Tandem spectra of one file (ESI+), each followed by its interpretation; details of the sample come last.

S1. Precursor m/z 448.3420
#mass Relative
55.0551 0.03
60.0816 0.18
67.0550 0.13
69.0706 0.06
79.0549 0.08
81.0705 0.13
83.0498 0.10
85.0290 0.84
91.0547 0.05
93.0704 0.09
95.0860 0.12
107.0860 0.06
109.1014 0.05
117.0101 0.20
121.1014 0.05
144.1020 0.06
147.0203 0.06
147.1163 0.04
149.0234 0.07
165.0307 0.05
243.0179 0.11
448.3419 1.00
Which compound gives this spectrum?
Fragment formulas: 85.0290 C4H5O2+, 81.0705 C6H9+, 60.0816 C3H10N+. Ion formula C27H46NO4+; adduct and structure open. Class: Fatty Acyls. Estimated probability 0.92. RT = 190 s

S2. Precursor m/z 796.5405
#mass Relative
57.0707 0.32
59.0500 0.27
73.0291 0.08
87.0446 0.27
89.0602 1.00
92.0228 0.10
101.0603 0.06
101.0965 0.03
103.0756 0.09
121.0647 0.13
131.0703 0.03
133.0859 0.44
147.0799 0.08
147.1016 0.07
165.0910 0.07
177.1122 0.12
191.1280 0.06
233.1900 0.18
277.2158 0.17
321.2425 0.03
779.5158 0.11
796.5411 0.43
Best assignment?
Fragments: 133.0859 C6H13O3+, 89.0602 C4H9O2+, 57.0707 C4H9+. Likely formula C40H74O14 ([M+NH4]+, ion C40H78NO14+). Class: Benzene and substituted derivatives. Estimated probability 0.95. RT = 161 s.
Structure candidates for C40H74O14 [M+NH4]+, most likely first: Triton X-100.13, CC(C)(C)CC(C)(C)c1ccc(OCCOCCOCCOCCOCCOCCOCCOCCOCCOCCOCCOCCOCCO)cc1: 0.48 | CCCCCCCCc1ccc(OCCOCCOCCOCCOCCOCCOCCOCCOCCOCCOCCOCCOCCO)cc1: 0.15 | other: 0.37

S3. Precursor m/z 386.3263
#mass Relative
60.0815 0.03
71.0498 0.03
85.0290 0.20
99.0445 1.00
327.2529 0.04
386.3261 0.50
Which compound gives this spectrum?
Fragments: 99.0445 C5H7O2+, 85.0290 C4H5O2+. Ion formula C22H44NO4+; adduct and structure open. Class: Fatty Acyls. Estimated probability 0.99. RT = 190 s

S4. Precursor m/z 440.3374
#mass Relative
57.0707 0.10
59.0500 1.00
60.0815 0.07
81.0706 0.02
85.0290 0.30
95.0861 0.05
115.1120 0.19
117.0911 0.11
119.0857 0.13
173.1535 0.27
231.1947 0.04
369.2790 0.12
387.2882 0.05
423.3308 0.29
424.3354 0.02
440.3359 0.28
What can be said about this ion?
Assigned ions: 173.1535 C10H21O2+, 85.0290 C4H5O2+, 59.0500 C3H7O+. Ion formula C25H46NO5+; adduct and structure open. Estimated probability 0.91. RT = 164 s

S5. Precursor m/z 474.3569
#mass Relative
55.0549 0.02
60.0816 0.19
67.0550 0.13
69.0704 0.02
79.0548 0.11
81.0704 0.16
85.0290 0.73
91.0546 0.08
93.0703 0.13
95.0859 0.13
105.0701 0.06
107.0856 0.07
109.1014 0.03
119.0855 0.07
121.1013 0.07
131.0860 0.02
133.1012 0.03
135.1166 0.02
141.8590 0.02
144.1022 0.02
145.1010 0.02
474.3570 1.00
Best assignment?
Peaks explained: 95.0859 C7H11+, 93.0703 C7H9+, 85.0290 C4H5O2+, 81.0704 C6H9+, 67.0550 C5H7+, 60.0816 C3H10N+. Ion formula C29H48NO4+; adduct and structure open. Estimated probability 1.00. RT = 195 s

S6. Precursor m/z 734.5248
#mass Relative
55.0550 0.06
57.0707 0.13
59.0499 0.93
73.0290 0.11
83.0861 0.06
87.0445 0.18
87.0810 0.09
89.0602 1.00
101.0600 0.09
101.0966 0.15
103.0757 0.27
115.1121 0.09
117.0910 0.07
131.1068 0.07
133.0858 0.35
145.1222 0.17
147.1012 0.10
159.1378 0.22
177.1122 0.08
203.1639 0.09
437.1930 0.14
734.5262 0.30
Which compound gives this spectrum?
Fragments: 133.0858 C6H13O3+, 103.0757 C5H11O2+, 89.0602 C4H9O2+, 59.0499 C3H7O+. Likely formula C35H72O14 ([M+NH4]+, ion C35H76NO14+). Class: Organooxygen compounds. Estimated probability 0.90. RT = 126 s

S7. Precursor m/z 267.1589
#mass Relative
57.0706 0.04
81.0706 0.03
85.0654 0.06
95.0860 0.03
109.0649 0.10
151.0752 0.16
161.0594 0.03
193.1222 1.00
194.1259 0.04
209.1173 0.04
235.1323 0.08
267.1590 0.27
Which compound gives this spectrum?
Fragment formulas: 193.1222 C12H17O2+, 151.0752 C9H11O2+. Likely formula C15H22O4 ([M+H]+, ion C15H23O4+). Estimated probability 0.94. RT = 151 s

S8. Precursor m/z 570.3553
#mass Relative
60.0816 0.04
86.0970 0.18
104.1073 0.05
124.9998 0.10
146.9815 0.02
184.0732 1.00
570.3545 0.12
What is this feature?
Fragments: 184.0732 C5H15NO4P+, 124.9998 C2H6O4P+, 86.0970 C5H12N+. Ion formula C30H53NO7P+; adduct and structure open. Estimated probability 1.00. RT = 206 s

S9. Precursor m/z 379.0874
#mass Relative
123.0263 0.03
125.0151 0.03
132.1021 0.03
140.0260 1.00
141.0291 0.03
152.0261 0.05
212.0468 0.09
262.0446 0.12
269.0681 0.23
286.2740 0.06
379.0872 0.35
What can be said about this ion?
Assigned ions: 152.0261 C8H7ClN+, 140.0260 C7H7ClN+. Likely formula C18H19ClN2O3S ([M+H]+, ion C18H20ClN2O3S+). Class: Carboxylic acids and derivatives. Estimated probability 0.95. RT = 135 s.
Structure candidates for C18H19ClN2O3S [M+H]+, most likely first: CC(NC(=O)C(c1ccccc1Cl)N1CCc2sccc2C1)C(=O)O (in silico): 0.10 | O=C(O)CCNC(=O)C(c1ccccc1Cl)N1CCc2sccc2C1 (in silico): 0.04 | other: 0.86

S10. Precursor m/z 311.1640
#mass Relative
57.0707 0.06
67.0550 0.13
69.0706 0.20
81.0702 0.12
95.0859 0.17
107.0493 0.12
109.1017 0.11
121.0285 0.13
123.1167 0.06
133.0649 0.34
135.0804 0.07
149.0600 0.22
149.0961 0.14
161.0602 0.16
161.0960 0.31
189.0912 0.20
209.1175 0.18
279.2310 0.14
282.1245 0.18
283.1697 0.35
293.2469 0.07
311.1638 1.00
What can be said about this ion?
Ion formula C20H23O3+; adduct and structure open. Estimated probability 0.98. RT = 166 s

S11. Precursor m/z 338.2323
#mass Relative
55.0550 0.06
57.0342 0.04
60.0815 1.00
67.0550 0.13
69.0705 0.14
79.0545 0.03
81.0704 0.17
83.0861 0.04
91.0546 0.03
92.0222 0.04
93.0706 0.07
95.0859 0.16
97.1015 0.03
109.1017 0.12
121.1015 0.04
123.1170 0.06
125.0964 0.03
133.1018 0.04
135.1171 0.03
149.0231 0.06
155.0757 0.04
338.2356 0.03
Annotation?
Assigned ions: 95.0859 C7H11+, 81.0704 C6H9+, 69.0705 C5H9+, 67.0550 C5H7+. Ion formula C19H32NO4+; adduct and structure open. Estimated probability 0.97. RT = 179 s

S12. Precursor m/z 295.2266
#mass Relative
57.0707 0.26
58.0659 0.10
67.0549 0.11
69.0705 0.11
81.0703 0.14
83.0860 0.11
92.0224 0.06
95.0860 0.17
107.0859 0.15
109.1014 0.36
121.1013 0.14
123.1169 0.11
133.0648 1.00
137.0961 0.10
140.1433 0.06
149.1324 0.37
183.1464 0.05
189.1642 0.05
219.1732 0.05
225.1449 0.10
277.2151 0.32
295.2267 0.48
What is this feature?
Fragments: 149.1324 C11H17+, 133.0648 C9H9O+, 109.1014 C8H13+, 57.0707 C4H9+. Ion formula C18H31O3+; adduct and structure open. Estimated probability 1.00. RT = 141 s

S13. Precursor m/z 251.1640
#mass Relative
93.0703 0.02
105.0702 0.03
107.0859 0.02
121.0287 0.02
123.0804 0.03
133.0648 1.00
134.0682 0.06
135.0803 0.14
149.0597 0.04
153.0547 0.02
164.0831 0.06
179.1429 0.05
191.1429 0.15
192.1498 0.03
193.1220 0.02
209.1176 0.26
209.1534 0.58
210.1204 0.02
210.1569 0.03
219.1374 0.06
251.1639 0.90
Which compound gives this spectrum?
Assigned ions: 209.1534 C13H21O2+, 133.0648 C9H9O+. Likely formula C15H22O3 ([M+H]+, ion C15H23O3+). Estimated probability 0.92. RT = 153 s

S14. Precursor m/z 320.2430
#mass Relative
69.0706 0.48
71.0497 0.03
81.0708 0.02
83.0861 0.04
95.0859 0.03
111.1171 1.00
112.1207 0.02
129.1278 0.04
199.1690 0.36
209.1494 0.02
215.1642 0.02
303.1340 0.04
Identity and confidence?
Fragment formulas: 199.1690 C12H23O2+, 111.1171 C8H15+, 69.0706 C5H9+. Likely formula C16H30O5 ([M+NH4]+, ion C16H34NO5+). Estimated probability 0.93. RT = 155 s

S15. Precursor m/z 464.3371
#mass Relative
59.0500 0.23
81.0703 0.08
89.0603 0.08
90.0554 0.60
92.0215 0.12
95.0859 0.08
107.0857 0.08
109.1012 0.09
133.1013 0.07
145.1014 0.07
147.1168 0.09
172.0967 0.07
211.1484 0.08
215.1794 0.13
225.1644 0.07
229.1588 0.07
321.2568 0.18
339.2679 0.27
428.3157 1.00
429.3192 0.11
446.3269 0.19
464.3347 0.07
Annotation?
The precursor loses H2O (water) to 446.3269. Putatively Ala-DCA (C27H45NO5, [M+H]+): CC(NC(=O)CCC(C)C1CCC2C3CCC4CC(O)CCC4(C)C3CC(O)C12C)C(=O)O The spectrum does not separate it from Ala-HDCA (CC(NC(=O)CCC(C)C1CCC2C3CC(O)C4CC(O)CCC4(C)C3CCC12C)C(=O)O). RT = 149 s

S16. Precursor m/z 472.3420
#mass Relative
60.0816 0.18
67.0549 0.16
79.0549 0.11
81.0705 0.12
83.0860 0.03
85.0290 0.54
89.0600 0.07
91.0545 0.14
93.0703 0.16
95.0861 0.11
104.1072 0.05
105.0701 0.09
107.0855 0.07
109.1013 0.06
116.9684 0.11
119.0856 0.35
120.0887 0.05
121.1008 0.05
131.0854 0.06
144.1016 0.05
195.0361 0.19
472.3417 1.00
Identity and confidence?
Fragment formulas: 119.0856 C9H11+, 85.0290 C4H5O2+, 67.0549 C5H7+, 60.0816 C3H10N+. Ion formula C29H46NO4+; adduct and structure open. Class: Fatty Acyls. Estimated probability 1.00. RT = 181 s

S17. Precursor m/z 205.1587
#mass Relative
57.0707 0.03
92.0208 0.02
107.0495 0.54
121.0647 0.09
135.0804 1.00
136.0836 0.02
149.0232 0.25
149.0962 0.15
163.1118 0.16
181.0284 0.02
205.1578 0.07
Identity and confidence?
Fragment formulas: 135.0804 C9H11O+, 107.0495 C7H7O+. Ion formula C14H21O+; adduct and structure open. Estimated probability 1.00. RT = 158 s

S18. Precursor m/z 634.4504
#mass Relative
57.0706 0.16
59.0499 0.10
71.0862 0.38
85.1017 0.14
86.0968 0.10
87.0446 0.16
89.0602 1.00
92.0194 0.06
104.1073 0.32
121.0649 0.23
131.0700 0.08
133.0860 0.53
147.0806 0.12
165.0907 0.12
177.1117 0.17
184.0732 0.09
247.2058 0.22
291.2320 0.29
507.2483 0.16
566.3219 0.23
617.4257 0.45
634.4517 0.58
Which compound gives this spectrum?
Assigned ions: 133.0860 C6H13O3+, 89.0602 C4H9O2+. Ion formula C33H64NO10+; adduct and structure open. Estimated probability 1.00. RT = 190 s

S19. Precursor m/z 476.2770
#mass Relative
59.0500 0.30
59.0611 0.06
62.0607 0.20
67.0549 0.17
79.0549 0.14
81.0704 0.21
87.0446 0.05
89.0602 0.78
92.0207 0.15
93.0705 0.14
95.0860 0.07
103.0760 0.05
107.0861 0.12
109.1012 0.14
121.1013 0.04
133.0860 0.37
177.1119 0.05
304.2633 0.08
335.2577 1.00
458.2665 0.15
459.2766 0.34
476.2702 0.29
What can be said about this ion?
Fragments: 133.0860 C6H13O3+, 89.0602 C4H9O2+. [M+H]+ of LPE 18:3, C23H42NO7P (rule-based lipid annotation). RT = 171 s

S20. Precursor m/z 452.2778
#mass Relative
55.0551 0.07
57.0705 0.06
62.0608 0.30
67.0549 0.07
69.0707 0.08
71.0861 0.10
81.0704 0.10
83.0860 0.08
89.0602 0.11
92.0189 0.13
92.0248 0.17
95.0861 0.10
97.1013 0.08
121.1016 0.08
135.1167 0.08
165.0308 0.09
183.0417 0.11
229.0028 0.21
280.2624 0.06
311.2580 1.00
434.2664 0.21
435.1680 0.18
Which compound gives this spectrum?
Fragment formulas: 311.2580 C19H35O3+, 183.0417 C5H12O5P+, 89.0602 C4H9O2+, 62.0608 C2H8NO+. Level 3: LPE 16:1 | C21H42NO7P | [M+H]+. RT = 194 s

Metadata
Organism: Homo sapiens
MS platform: Q-Exactive MS
Study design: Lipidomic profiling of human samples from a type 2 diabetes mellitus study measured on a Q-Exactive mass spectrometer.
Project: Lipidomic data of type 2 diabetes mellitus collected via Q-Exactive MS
Keywords: metabolomics
